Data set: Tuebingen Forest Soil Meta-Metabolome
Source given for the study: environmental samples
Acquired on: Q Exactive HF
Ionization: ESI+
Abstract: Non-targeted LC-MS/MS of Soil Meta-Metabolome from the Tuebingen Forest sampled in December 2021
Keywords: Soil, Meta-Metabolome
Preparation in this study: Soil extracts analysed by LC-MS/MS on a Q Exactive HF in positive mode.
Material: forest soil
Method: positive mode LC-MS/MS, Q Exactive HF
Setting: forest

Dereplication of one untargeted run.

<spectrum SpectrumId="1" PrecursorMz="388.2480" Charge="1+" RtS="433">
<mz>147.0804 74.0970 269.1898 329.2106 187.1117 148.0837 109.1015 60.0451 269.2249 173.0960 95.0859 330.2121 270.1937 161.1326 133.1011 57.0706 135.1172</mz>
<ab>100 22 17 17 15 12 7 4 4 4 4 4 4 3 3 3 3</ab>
<label>"C10H11O+" "" "C19H25O+" "C21H29O3+ (loss of C2H5NO)" "C13H15O+" "" "C8H13+" "" "" "C12H13O+" "" "" "" "" "" "" ""</label>
</spectrum>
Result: Composition C23H34NO4+; not identified further.

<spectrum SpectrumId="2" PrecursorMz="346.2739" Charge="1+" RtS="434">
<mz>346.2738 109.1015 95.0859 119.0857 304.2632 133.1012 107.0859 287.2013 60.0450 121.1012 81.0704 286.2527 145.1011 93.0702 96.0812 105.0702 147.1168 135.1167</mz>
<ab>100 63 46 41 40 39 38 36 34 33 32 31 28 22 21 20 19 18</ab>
<label>"C22H36NO2+ (precursor)" "C8H13+" "C7H11+" "C9H11+" "C20H34NO+ (loss of C2H2O)" "" "C8H11+" "C19H27O2+ (loss of C3H9N)" "C2H6NO+" "" "C6H9+" "C20H32N+ (loss of C2H4O2)" "" "C7H9+" "C6H10N+" "C8H9+" "" ""</label>
</spectrum>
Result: Composition C22H36NO2+; not identified further.

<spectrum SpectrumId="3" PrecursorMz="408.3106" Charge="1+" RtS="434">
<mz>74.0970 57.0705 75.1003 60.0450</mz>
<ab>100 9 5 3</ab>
<label>"C4H12N+" "C4H9+" "" ""</label>
</spectrum>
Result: Composition C24H42NO4+; not identified further.

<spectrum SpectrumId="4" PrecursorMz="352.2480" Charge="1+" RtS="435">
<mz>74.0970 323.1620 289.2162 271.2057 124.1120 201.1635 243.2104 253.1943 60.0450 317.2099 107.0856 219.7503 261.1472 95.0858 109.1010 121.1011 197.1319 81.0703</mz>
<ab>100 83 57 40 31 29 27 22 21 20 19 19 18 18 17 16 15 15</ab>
<label>"" "" "C19H29O2+ (loss of CH5NO2)" "C19H27O+ (loss of CH7NO3)" "" "C15H21+" "C18H27+" "C19H25+ (loss of CH9NO4)" "" "" "C8H11+" "" "" "C7H11+" "C8H13+" "" "" "C6H9+"</label>
</spectrum>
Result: Composition C20H34NO4+; not identified further.

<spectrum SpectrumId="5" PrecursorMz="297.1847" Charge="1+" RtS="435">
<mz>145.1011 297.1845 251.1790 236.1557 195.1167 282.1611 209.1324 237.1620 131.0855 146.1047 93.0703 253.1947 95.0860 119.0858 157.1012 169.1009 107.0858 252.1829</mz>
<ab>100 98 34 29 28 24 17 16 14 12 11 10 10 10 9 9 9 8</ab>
<label>"" "C20H25O2+ (precursor)" "C19H23+ (loss of CH2O2)" "C18H20+•" "C15H15+" "C19H22O2+•" "C16H17+ (loss of C4H8O2)" "" "" "" "C7H9+" "C19H25+ (loss of CO2)" "C7H11+" "C9H11+" "C12H13+" "C13H13+" "C8H11+" ""</label>
</spectrum>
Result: Composition C20H25O2+; not identified further.

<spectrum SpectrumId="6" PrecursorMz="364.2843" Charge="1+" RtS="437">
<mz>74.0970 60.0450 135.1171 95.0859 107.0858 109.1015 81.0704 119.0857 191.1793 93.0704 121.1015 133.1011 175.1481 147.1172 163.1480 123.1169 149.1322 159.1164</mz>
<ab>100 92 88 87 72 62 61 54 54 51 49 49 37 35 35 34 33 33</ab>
<label>"C4H12N+" "C2H6NO+" "" "C7H11+" "C8H11+" "C8H13+" "C6H9+" "C9H11+" "C14H23+" "C7H9+" "" "" "C13H19+" "" "C12H19+" "" "C11H17+" ""</label>
</spectrum>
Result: Composition C22H38NO3+; not identified further.

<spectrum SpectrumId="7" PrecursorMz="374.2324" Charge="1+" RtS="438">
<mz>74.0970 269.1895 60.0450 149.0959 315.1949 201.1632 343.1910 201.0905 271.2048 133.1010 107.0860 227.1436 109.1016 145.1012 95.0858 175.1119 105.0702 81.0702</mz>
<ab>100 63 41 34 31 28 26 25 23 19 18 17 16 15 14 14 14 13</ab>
<label>"C4H12N+" "C19H25O+" "C2H6NO+" "C10H13O+" "C20H27O3+ (loss of C2H5NO)" "C15H21+" "C21H27O4+ (loss of CH5N)" "C13H13O2+" "C19H27O+" "" "C8H11+" "C16H19O+" "C8H13+" "" "C7H11+" "C12H15O+" "C8H9+" "C6H9+"</label>
</spectrum>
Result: Composition C22H32NO4+; not identified further.

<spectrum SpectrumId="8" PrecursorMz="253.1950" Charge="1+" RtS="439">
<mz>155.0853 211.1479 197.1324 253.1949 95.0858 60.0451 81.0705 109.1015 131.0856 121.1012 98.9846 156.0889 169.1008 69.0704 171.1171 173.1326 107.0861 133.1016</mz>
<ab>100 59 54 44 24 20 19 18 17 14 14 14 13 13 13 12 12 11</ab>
<label>"C12H11+ (loss of C7H14)" "C16H19+ (loss of C3H6)" "C15H17+ (loss of C4H8)" "C19H25+ (precursor)" "C7H11+" "" "C6H9+" "C8H13+" "" "" "" "" "C13H13+ (loss of C6H12)" "C5H9+" "C13H15+ (loss of C6H10)" "" "C8H11+" ""</label>
</spectrum>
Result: Composition C19H25+; not identified further.

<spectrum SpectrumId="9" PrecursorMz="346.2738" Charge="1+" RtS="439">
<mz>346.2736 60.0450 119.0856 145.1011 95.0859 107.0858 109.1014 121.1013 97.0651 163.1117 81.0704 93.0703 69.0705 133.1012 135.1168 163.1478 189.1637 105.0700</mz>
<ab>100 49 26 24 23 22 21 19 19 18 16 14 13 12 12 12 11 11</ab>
<label>"C22H36NO2+ (precursor)" "C2H6NO+" "C9H11+" "" "C7H11+" "C8H11+" "C8H13+" "" "C6H9O+" "C11H15O+" "C6H9+" "C7H9+" "C5H9+" "" "" "C12H19+" "C14H21+" "C8H9+"</label>
</spectrum>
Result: Composition C22H36NO2+; not identified further.

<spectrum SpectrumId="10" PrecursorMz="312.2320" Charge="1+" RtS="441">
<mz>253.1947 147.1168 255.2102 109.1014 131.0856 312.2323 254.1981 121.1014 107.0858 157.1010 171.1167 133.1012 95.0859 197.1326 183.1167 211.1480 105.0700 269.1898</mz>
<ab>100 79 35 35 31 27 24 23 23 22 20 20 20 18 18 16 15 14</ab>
<label>"C19H25+ (loss of C2H5NO)" "" "C19H27+ (loss of C2H3NO)" "C8H13+" "" "C21H30NO+ (precursor)" "" "" "C8H11+" "C12H13+" "C13H15+" "" "C7H11+" "C15H17+" "C14H15+" "C16H19+" "C8H9+" "C19H25O+ (loss of C2H5N)"</label>
</spectrum>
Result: Composition C21H30NO+; not identified further.

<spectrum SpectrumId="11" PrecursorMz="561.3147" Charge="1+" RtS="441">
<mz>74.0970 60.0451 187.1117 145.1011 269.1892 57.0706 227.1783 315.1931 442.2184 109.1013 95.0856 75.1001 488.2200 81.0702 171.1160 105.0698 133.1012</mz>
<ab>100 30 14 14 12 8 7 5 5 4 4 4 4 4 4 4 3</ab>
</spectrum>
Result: Not annotated.

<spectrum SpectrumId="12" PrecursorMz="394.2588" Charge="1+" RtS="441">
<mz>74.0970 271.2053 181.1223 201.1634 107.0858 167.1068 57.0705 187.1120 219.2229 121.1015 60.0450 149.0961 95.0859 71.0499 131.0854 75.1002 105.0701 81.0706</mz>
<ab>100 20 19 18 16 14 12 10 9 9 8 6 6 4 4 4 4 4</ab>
<label>"" "C19H27O+" "C11H17O2+" "C15H21+" "C8H11+" "C10H15O2+" "C4H9+" "C13H15O+" "" "" "" "C10H13O+" "C7H11+" "C4H7O+" "" "" "C8H9+" "C6H9+"</label>
</spectrum>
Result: Composition C22H36NO5+; not identified further.
